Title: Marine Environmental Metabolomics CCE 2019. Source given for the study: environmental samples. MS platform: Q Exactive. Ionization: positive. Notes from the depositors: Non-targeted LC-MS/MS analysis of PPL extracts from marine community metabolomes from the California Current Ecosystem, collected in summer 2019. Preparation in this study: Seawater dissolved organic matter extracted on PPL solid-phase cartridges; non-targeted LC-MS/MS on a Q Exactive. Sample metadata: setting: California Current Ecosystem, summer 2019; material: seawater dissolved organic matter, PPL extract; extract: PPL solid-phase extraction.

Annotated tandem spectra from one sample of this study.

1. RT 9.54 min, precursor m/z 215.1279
strong (>30%): 99.045 [C5H7O2+] 183.102 [C10H15O3+ (loss of CH4O)]
medium (5-30%): 115.039 [C5H7O3+] 137.096 [C9H13O+ (loss of C2H6O3)] 155.107 [C9H15O2+ (loss of C2H4O2)] 215.127 [C11H19O4+ (precursor)]
weak (<5%): 81.070 83.050 87.045 95.050 95.086 102.001 105.070 109.102 [C8H13+] 111.044 115.076 119.086 123.081 129.054 131.070 131.086 137.133 143.070 145.101 151.076 155.087 156.094 159.080 159.117 165.091 169.101 173.096 173.132 187.112 197.096 197.117 [C11H17O3+ (loss of H2O)]
-> The ion is C11H19O4+. Class: Keto acids and derivatives.

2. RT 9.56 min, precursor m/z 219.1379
strong (>30%): 145.101 [C11H13+ (loss of C3H6O2)] 173.133 [C13H17+ (loss of CH2O2)] 219.138 [C14H19O2+ (precursor)]
medium (5-30%): 119.086 [C9H11+] 131.086 [C10H11+ (loss of C4H8O2)] 158.109 191.143 [C13H19O+ (loss of CO)]
weak (<5%): 79.055 81.070 91.055 93.070 95.086 105.070 [C8H9+] 107.086 109.101 117.070 121.101 129.070 133.101 [C10H13+ (loss of C4H6O2)] 135.081 135.117 143.086 144.093 145.065 147.117 149.060 149.096 159.080 159.117 [C12H15+ (loss of C2H4O2)] 163.075 163.112 163.148 175.148 177.091 191.107 201.127
-> The ion is C14H19O2+.

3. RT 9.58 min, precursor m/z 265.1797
strong (>30%): 129.091 [C7H13O2+] 135.081 [C9H11O+] 145.101 [C11H13+] 149.096 [C10H13O+] 173.132 [C13H17+ (loss of C3H8O3)] 177.091 [C11H13O2+ (loss of C5H12O)] 187.148 [C14H19+ (loss of C2H6O3)] 189.127 [C13H17O+ (loss of C3H8O2)] 191.107 [C12H15O2+ (loss of C4H10O)] 191.143 [C13H19O+ (loss of C3H6O2)] 205.159 [C14H21O+ (loss of C2H4O2)] 215.143 [C15H19O+ (loss of CH6O2)] 233.154 [C15H21O2+ (loss of CH4O)] 265.180 [C16H25O3+ (precursor)]
medium (5-30%): 87.081 [C5H11O+] 93.070 [C7H9+] 95.086 [C7H11+] 97.065 [C6H9O+] 107.086 [C8H11+] 109.065 [C7H9O+] 109.101 [C8H13+] 119.086 [C9H11+] 121.101 [C9H13+] 123.081 [C8H11O+] 131.086 [C10H11+] 133.101 [C10H13+] 137.096 [C9H13O+] 147.117 [C11H15+] 151.112 [C10H15O+] 159.081 159.117 [C12H15+] 163.112 [C11H15O+] 173.096 187.112 [C13H15O+ (loss of C3H10O2)] 205.123 [C13H17O2+ (loss of C3H8O)] 233.118
-> The ion is C16H25O3+.

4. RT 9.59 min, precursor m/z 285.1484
strong (>30%): 193.122 [C12H17O2+ (loss of C6H4O)] 225.127 [C16H17O+ (loss of C2H4O2)] 229.086 [C14H13O3+ (loss of C4H8)] 285.149 [C18H21O3+ (precursor)]
medium (5-30%): 81.071 [C6H9+] 83.086 [C6H11+] 93.070 [C7H9+] 95.086 [C7H11+] 105.070 [C8H9+] 107.086 [C8H11+] 109.101 [C8H13+] 119.086 [C9H11+] 121.101 [C9H13+] 133.101 [C10H13+] 145.101 [C11H13+] 147.080 [C10H11O+] 147.117 [C11H15+] 157.101 [C12H13+] 161.096 [C11H13O+] 165.055 [C9H9O3+] 169.102 [C13H13+] 171.117 [C13H15+] 175.111 183.117 [C14H15+] 189.127 [C13H17O+ (loss of C5H4O2)] 197.096 [C14H13O+ (loss of C4H8O2)] 197.133 [C15H17+ (loss of C3H4O3)] 209.096 [C15H13O+ (loss of C3H8O2)] 211.113 [C15H15O+ (loss of C3H6O2)] 225.090 225.106 225.149 235.169 243.138 [C16H19O2+ (loss of C2H2O)] 253.099 267.138 [C18H19O2+ (loss of H2O)]
-> The ion is C18H21O3+.

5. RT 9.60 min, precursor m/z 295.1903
strong (>30%): 85.029 [C4H5O2+] 101.024 [C4H5O3+] 175.112 [C12H15O+] 221.117 [C13H17O3+ (loss of C4H10O)]
medium (5-30%): 83.086 [C6H11+] 119.086 [C9H11+] 121.101 [C9H13+] 133.101 [C10H13+] 137.060 [C8H9O2+] 137.096 [C9H13O+] 139.112 [C9H15O+] 147.117 [C11H15+] 161.096 [C11H13O+] 165.055 [C9H9O3+] 179.107 [C11H15O2+] 193.122 [C12H17O2+] 203.107 239.128 [C13H19O4+ (loss of C4H8)] 295.193 [C17H27O4+ (precursor)]
weak (<5%): 81.071 83.050 95.086 105.070 107.086 109.101 123.081 135.117 151.112 157.101 195.174 [C13H23O+] 217.123 231.101 235.131 249.185 [C16H25O2+ (loss of CH2O2)] 259.169 277.181 [C17H25O3+ (loss of H2O)]
-> Ion C17H27O4+, likely [M+H]+ of C17H26O4; structure open.

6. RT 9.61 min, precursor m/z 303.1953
strong (>30%): 95.086 [C7H11+] 119.086 [C9H11+] 183.117 [C14H15+] 187.112 [C13H15O+] 197.132 [C15H17+] 225.128 [C16H17O+ (loss of C3H10O2)] 229.122 [C15H17O2+ (loss of C4H10O)] 243.102 243.138 [C16H19O2+ (loss of C3H8O)] 257.154 [C17H21O2+ (loss of C2H6O)] 271.133 285.149 285.185 [C19H25O2+ (loss of H2O)] 303.196 [C19H27O3+ (precursor)]
medium (5-30%): 81.070 [C6H9+] 105.070 [C8H9+] 107.086 [C8H11+] 109.065 [C7H9O+] 121.102 [C9H13+] 123.080 [C8H11O+] 133.101 [C10H13+] 145.101 [C11H13+] 157.101 [C12H13+] 159.117 [C12H15+] 161.096 [C11H13O+] 169.101 [C13H13+] 171.117 [C13H15+] 173.096 [C12H13O+] 173.133 [C13H17+] 185.133 [C14H17+] 201.127 [C14H17O+] 211.112 215.107 [C14H15O2+ (loss of C5H12O)] 215.142 229.087 271.101
-> The ion is C19H27O3+.

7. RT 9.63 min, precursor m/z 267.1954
strong (>30%): 179.107 [C11H15O2+ (loss of C5H12O)]
medium (5-30%): 81.070 [C6H9+] 83.086 [C6H11+] 93.070 [C7H9+] 95.086 [C7H11+] 105.070 [C8H9+] 107.086 [C8H11+] 109.102 [C8H13+] 119.086 [C9H11+] 121.102 [C9H13+] 123.081 [C8H11O+] 123.117 [C9H15+] 133.101 [C10H13+] 137.096 [C9H13O+] 147.081 147.117 [C11H15+] 149.096 [C10H13O+] 151.075 [C9H11O2+] 151.112 [C10H15O+] 161.096 161.132 [C12H17+] 165.091 [C10H13O2+] 175.075 175.112 175.149 [C13H19+ (loss of C3H8O3)] 189.127 [C13H17O+ (loss of C3H10O2)] 189.164 [C14H21+ (loss of C2H6O3)] 193.123 [C12H17O2+ (loss of C4H10O)] 207.101 207.138 [C13H19O2+ (loss of C3H8O)] 207.174 [C14H23O+ (loss of C2H4O2)] 217.158 [C15H21O+ (loss of CH6O2)] 235.096 235.133 235.169 [C15H23O2+ (loss of CH4O)] 249.185 [C16H25O2+ (loss of H2O)]
-> Ion C16H27O3+, likely [M+H]+ of C16H26O3; structure open.

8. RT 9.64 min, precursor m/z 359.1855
strong (>30%): 93.070 [C7H9+] 95.086 [C7H11+] 105.070 [C8H9+] 107.086 [C8H11+] 119.086 [C9H11+] 145.101 [C11H13+] 157.101 [C12H13+] 197.133 [C15H17+] 211.112 [C15H15O+] 225.127 [C16H17O+] 239.107 [C16H15O2+] 239.144 [C17H19O+] 267.138 [C18H19O2+ (loss of C3H8O3)] 281.154 [C19H21O2+ (loss of C2H6O3)] 285.149 [C18H21O3+ (loss of C3H6O2)] 299.165 [C19H23O3+ (loss of C2H4O2)] 327.160 [C20H23O4+ (loss of CH4O)] 341.175 [C21H25O4+ (loss of H2O)] 359.185 [C21H27O5+ (precursor)]
medium (5-30%): 81.070 [C6H9+] 95.050 [C6H7O+] 121.102 [C9H13+] 131.086 [C10H11+] 133.101 [C10H13+] 135.081 [C9H11O+] 143.085 [C11H11+] 161.096 [C11H13O+] 171.116 173.097 [C12H13O+] 183.117 [C14H15+] 185.133 [C14H17+] 253.124 [C17H17O2+] 253.159 [C18H21O+] 271.169 [C18H23O2+ (loss of C3H4O3)] 285.113 [C17H17O4+ (loss of C4H10O)] 309.148 [C20H21O3+ (loss of CH6O2)]
-> The ion is C21H27O5+.

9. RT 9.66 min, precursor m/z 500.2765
strong (>30%): 91.055 [C7H7+] 359.258 [C23H35O3+]
medium (5-30%): 79.055 [C6H7+] 81.071 [C6H9+] 93.070 [C7H9+] 95.050 [C6H7O+] 95.086 [C7H11+] 97.065 [C6H9O+] 105.070 [C8H9+] 107.086 [C8H11+] 109.065 [C7H9O+] 109.102 [C8H13+] 117.070 [C9H9+] 119.086 [C9H11+] 121.101 [C9H13+] 123.081 [C8H11O+] 129.055 [C6H9O3+] 129.070 [C10H9+] 131.086 [C10H11+] 133.101 [C10H13+] 135.081 [C9H11O+] 135.117 [C10H15+] 143.086 [C11H11+] 145.101 [C11H13+] 147.117 [C11H15+] 157.102 [C12H13+] 159.117 [C12H15+] 161.096 [C11H13O+] 169.101 [C13H13+] 171.117 [C13H15+] 173.133 [C13H17+] 185.133 [C14H17+] 201.164 [C15H21+] 419.164 433.180 451.195
-> Fragments are those of a lysophosphatidylethanolamine. Mass fits LPE 20:5, C25H42NO7P, as [M+H]+. The chain is known only by its carbons and double bonds.

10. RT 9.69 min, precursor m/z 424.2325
strong (>30%): 81.071 [C6H9+] 95.086 [C7H11+] 105.070 [C8H9+] 107.086 [C8H11+] 109.102 [C8H13+] 119.086 [C9H11+] 133.101 [C10H13+] 153.055 [C8H9O3+] 157.101 [C12H13+] 161.096 [C11H13O+] 241.122 255.138 269.154 283.133 287.165 [C18H23O3+] 297.149 [C19H21O3+] 315.159 [C19H23O4+] 325.144 [C20H21O4+ (loss of C2H13NO3)] 329.175 [C20H25O4+ (loss of C2H9NO3)] 343.154 347.186 [C20H27O5+ (loss of C2H7NO2)] 357.170 [C21H25O5+ (loss of CH9NO2)] 375.180 [C21H27O6+ (loss of CH7NO)] 389.192 407.206
medium (5-30%): 121.101 [C9H13+] 145.101 [C11H13+] 147.117 [C11H15+] 171.116 187.111 199.111 217.123 [C14H17O2+] 269.118 299.258 333.170 [C19H25O5+ (loss of C3H9NO2)] 375.142
-> Ion C22H34NO7+, likely [M+NH4]+ of C22H30O7; structure open.

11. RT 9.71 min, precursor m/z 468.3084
strong (>30%): 104.107 [C5H14NO+] 184.073 [C5H15NO4P+]
medium (5-30%): 86.097 [C5H12N+] 125.000 [C2H6O4P+] 450.298 [C22H45NO6P+ (loss of H2O)] 468.308 [C22H47NO7P+ (precursor)]
weak (<5%): 81.071 95.086 109.101 119.086 258.111 285.242 313.180 341.175 359.186 373.202 387.179 391.220 401.198 419.211
-> LPC 14:0, C22H46NO7P, [M+H]+; lysophosphatidylcholine by its class-specific fragments. Branching and the place of the chain on the backbone are not determined.

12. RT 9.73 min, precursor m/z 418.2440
strong (>30%): 201.112 [C10H17O4+] 401.218 [C20H33O8+ (loss of NH3)]
medium (5-30%): 83.050 [C5H7O+] 101.060 [C5H9O2+] 111.044 [C6H7O2+] 129.055 [C6H9O3+] 147.065 [C6H11O4+] 183.102 [C10H15O3+] 255.160 [C14H23O4+] 273.171 [C14H25O5+]
weak (<5%): 81.070 93.070 95.086 107.086 109.065 109.101 119.086 130.003 131.086 133.101 137.096 145.101 147.080 157.102 165.091 171.117 199.112 217.123 231.138 259.134 281.156 323.164 341.175 355.193 369.171 383.181
-> The ion is C20H36NO8+.

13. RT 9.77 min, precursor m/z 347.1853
strong (>30%): 157.101 [C12H13+] 171.117 [C13H15+] 213.128 [C15H17O+] 227.107 [C15H15O2+] 227.143 [C16H19O+] 229.123 [C15H17O2+] 245.117 [C15H17O3+] 255.138 [C17H19O2+ (loss of C3H8O3)] 257.117 [C16H17O3+ (loss of C4H10O2)] 269.154 [C18H21O2+ (loss of C2H6O3)] 287.164 [C18H23O3+ (loss of C2H4O2)] 315.159 [C19H23O4+ (loss of CH4O)] 329.175 347.185 [C20H27O5+ (precursor)]
medium (5-30%): 81.071 [C6H9+] 93.070 [C7H9+] 95.086 [C7H11+] 105.070 [C8H9+] 107.086 [C8H11+] 121.101 [C9H13+] 131.086 [C10H11+] 145.101 [C11H13+] 149.096 [C10H13O+] 173.096 [C12H13O+] 183.117 [C14H15+] 185.133 [C14H17+] 195.117 [C15H15+] 199.112 [C14H15O+] 209.132 [C16H17+] 241.123 [C16H17O2+] 255.101 273.149 [C17H21O3+ (loss of C3H6O2)] 283.169 [C19H23O2+ (loss of CH2O2 + H2O)] 287.129 [C17H19O4+ (loss of C3H8O)] 297.149 [C19H21O3+ (loss of CH6O2)] 301.181 [C19H25O3+ (loss of CH2O2)]
-> The ion is C20H27O5+.

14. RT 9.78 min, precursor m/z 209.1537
strong (>30%): 99.045 [C5H7O2+] 111.117 [C8H15+ (loss of C5H6O2)]
medium (5-30%): 209.153 [C13H21O2+ (precursor)]
weak (<5%): 85.029 107.086 149.096
-> The ion is C13H21O2+.

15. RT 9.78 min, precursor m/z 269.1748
strong (>30%): 195.138 [C12H19O2+ (loss of C3H6O2)]
medium (5-30%): 95.086 [C7H11+] 107.086 [C8H11+] 109.102 [C8H13+] 135.081 [C9H11O+] 137.096 [C9H13O+] 139.075 [C8H11O2+] 149.133 [C11H17+] 151.148 [C11H19+] 167.143 [C11H19O+] 191.143 [C13H19O+ (loss of C2H6O3)] 193.159 [C13H21O+ (loss of C2H4O3)] 237.148 269.175 [C15H25O4+ (precursor)]
weak (<5%): 81.071 93.070 109.065 111.081 119.086 121.102 [C9H13+] 123.081 123.117 125.096 [C8H13O+] 133.101 135.117 151.112 153.091 173.132 175.148 181.102 195.103 209.096 209.133 213.112 223.148 251.201
-> Ion C15H25O4+, likely [M+H]+ of C15H24O4; structure open.

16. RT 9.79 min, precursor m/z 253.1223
strong (>30%): 175.076 [C11H11O2+ (loss of C6H6)] 235.112 [C17H15O+ (loss of H2O)] 253.122 [C17H17O2+ (precursor)]
medium (5-30%): 81.070 [C6H9+] 91.055 [C7H7+] 93.070 [C7H9+] 95.086 [C7H11+] 105.070 [C8H9+] 107.086 [C8H11+] 109.102 119.086 [C9H11+] 121.102 [C9H13+] 123.081 [C8H11O+] 123.117 133.101 [C10H13+] 137.096 [C9H13O+] 147.080 [C10H11O+] 147.117 151.075 [C9H11O2+] 161.096 [C11H13O+ (loss of C6H4O)] 161.133 165.091 [C10H13O2+ (loss of C7H4)] 175.112 175.148 179.107 193.085 193.101 [C15H13+ (loss of C2H4O2)] 193.122 193.159 203.143 207.080 207.116 211.111 [C15H15O+ (loss of C2H2O)] 221.119 221.154 235.169
-> The ion is C17H17O2+.

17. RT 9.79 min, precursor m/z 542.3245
strong (>30%): 104.107 [C5H14NO+] 184.073 [C5H15NO4P+]
medium (5-30%): 86.097 [C5H12N+] 125.000 [C2H6O4P+] 524.314 [C28H47NO6P+ (loss of H2O)] 542.327 [C28H49NO7P+ (precursor)]
weak (<5%): 79.055 81.071 91.055 93.070 95.050 95.086 99.044 105.070 107.086 109.065 109.102 119.086 121.102 123.081 131.086 133.101 135.081 145.102 147.080 149.096 151.076 157.101 161.096 167.070 173.096 179.071 187.112 189.091 215.107 258.110
-> Lipid: LPC 20:5 (C28H48NO7P, [M+H]+).

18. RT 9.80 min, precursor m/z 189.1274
strong (>30%): 156.093 [C12H12+•] 171.117 [C13H15+ (loss of H2O)] 189.127 [C13H17O+ (precursor)]
medium (5-30%): 119.086 [C9H11+ (loss of C4H6O)] 133.101 [C10H13+ (loss of C3H4O)] 145.101 [C11H13+ (loss of C2H4O)] 147.081 [C10H11O+ (loss of C3H6)] 147.117 [C11H15+ (loss of C2H2O)] 159.117 [C12H15+ (loss of CH2O)] 174.104
weak (<5%): 91.055 105.070 [C8H9+ (loss of C5H8O)] 107.086 117.070 128.062 129.070 130.078 131.086 133.065 141.070 143.086 [C11H11+ (loss of C2H6O)] 144.094 155.086 159.081 161.096 161.133
-> The ion is C13H17O+.
